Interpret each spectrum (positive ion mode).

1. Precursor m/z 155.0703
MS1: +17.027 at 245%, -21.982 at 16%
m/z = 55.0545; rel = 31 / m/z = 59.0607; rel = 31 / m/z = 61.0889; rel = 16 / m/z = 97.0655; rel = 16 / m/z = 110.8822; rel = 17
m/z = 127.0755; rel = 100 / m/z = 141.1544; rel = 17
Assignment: Composition C8H11O3+; not identified further. (p = 0.98). RT = 1005 s Collision energy 40.
Candidates, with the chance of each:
- hexahydrophthalic anhydride, O=C1OC(=O)C2CCCCC12 as [M+H]+: 8%
- 3-(2-methylbut-2-enoyloxy)propanoic acid, CC=C(C)C(=O)OCCC(=O)O as [M+H-H2O]+: 8%
- something else: 84%
Fragment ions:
- 127.0755 C7H11O2+
- 97.0655 C6H9O+
- 55.0545 C4H7+

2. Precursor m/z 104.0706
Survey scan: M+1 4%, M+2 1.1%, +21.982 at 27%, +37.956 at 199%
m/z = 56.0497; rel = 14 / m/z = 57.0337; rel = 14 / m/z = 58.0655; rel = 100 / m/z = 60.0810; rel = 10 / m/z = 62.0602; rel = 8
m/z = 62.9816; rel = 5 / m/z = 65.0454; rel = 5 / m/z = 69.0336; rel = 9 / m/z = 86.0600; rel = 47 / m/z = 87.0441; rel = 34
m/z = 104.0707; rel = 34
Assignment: Ion C4H10NO2+, likely [M+H]+ of C4H9NO2; structure open. (p = 0.89). RT = 1010 s Collision energy 40.
Fragment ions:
- 104.0707 precursor
- 87.0441 C4H7O2+
- 86.0600 C4H8NO+
- 69.0336 C4H5O+
- 62.0602 C2H8NO+
- 60.0810 C3H10N+
- 58.0655 C3H8N+
- 57.0337 C3H5O+
- 56.0497 C3H6N+

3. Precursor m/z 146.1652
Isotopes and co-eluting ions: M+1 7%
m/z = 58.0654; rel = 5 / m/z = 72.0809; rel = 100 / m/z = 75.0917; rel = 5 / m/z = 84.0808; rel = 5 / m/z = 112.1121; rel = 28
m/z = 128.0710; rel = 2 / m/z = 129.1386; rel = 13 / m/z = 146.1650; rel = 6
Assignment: C7H19N3, seen as [M+H]+. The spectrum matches spermidine, NCCCCNCCCN (MSI level 2). RT = 1003 s Collision energy 40.
Fragment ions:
- 146.1650 precursor
- 129.1386 C7H17N2+
- 75.0917 C3H11N2+
- 72.0809 C4H10N+ (piece *CCCCN)
- 58.0654 C3H8N+

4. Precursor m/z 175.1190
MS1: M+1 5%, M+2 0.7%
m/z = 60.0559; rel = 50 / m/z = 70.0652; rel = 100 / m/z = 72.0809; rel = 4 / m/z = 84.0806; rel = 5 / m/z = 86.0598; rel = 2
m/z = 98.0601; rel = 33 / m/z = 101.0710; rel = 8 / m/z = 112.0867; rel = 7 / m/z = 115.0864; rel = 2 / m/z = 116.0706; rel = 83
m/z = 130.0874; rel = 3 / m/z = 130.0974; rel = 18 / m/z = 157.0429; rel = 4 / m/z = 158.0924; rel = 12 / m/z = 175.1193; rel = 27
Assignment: Arginine, C6H14N4O2, [M+H]+, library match (level 2). SMILES O=C(O)C(N)CCCNC(=N)N. RT = 1003 s Collision energy 40.
Fragment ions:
- 175.1193 precursor
- 158.0924 C6H12N3O2+
- 130.0974 C5H12N3O+
- 116.0706 C5H10NO2+ (piece *CCCC(N)C(=O)O)
- 115.0864 C5H11N2O+
- 112.0867 C5H10N3+
- 98.0601 C5H8NO+
- 72.0809 C4H10N+
- 70.0652 C4H8N+

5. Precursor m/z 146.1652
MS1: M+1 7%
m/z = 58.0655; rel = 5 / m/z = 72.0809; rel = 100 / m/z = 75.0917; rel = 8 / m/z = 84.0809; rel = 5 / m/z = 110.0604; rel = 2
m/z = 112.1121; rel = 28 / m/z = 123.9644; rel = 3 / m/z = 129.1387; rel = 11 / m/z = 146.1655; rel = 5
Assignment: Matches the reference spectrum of spermidine. Formula C7H19N3, ion [M+H]+, structure NCCCCNCCCN. RT = 1015 s Collision energy 40.
Fragment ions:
- 146.1655 precursor
- 129.1387 C7H17N2+
- 75.0917 C3H11N2+
- 72.0809 C4H10N+ (piece *CCCCN)
- 58.0655 C3H8N+

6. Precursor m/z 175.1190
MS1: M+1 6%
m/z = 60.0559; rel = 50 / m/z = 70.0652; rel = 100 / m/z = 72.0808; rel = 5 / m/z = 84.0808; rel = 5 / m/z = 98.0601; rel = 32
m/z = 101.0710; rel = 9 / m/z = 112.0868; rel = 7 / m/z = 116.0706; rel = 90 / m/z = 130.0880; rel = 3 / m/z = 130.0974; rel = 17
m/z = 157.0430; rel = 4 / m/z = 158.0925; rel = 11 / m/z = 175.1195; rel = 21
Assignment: Putatively Arginine (C6H14N4O2, [M+H]+): N=C(N)NCCCC(N)C(=O)O. RT = 1015 s Collision energy 40.
Fragment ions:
- 175.1195 precursor
- 158.0925 C6H12N3O2+
- 130.0974 C5H12N3O+
- 116.0706 C5H10NO2+ (piece *CCCC(N)C(=O)O)
- 112.0868 C5H10N3+
- 98.0601 C5H8NO+
- 72.0808 C4H10N+
- 70.0652 C4H8N+

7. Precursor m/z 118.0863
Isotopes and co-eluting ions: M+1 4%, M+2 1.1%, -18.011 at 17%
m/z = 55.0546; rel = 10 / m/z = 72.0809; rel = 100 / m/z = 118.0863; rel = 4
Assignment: Composition C5H12NO2+; not identified further. Likely class: Carboxylic acids and derivatives. (p = 1.00). RT = 1019 s Collision energy 40.
Fragment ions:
- 118.0863 precursor
- 72.0809 C4H10N+
- 55.0546 C4H7+

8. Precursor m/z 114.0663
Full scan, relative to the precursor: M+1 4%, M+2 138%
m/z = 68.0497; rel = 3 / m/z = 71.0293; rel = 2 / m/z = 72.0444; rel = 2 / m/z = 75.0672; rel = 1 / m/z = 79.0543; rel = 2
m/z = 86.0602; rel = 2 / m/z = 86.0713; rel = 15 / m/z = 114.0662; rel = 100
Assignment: Ion C4H8N3O+, likely [M+H]+ of C4H7N3O; structure open. (p = 0.91). RT = 1008 s Collision energy 40.
Candidates, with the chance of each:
- Creatinine, CN1CC(=O)NC1=N as [M+H]+: 30%
- Creatine, CN(CC(=O)O)C(=N)N as [M+H-H2O]+: 7%
- something else: 63%
Fragment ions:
- 114.0662 precursor
- 86.0713 C3H8N3+
- 72.0444 C3H6NO+

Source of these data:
Sample origin: Mus musculus
Acquired on: Thermo Q Exactive Plus Orbitrap
This injection: genotype: wild type; material: bone marrow-derived macrophages; treatment: untreated; chromatography: HILIC; XBridge Amide (100 x 4.6mm, 3.5um)
Project: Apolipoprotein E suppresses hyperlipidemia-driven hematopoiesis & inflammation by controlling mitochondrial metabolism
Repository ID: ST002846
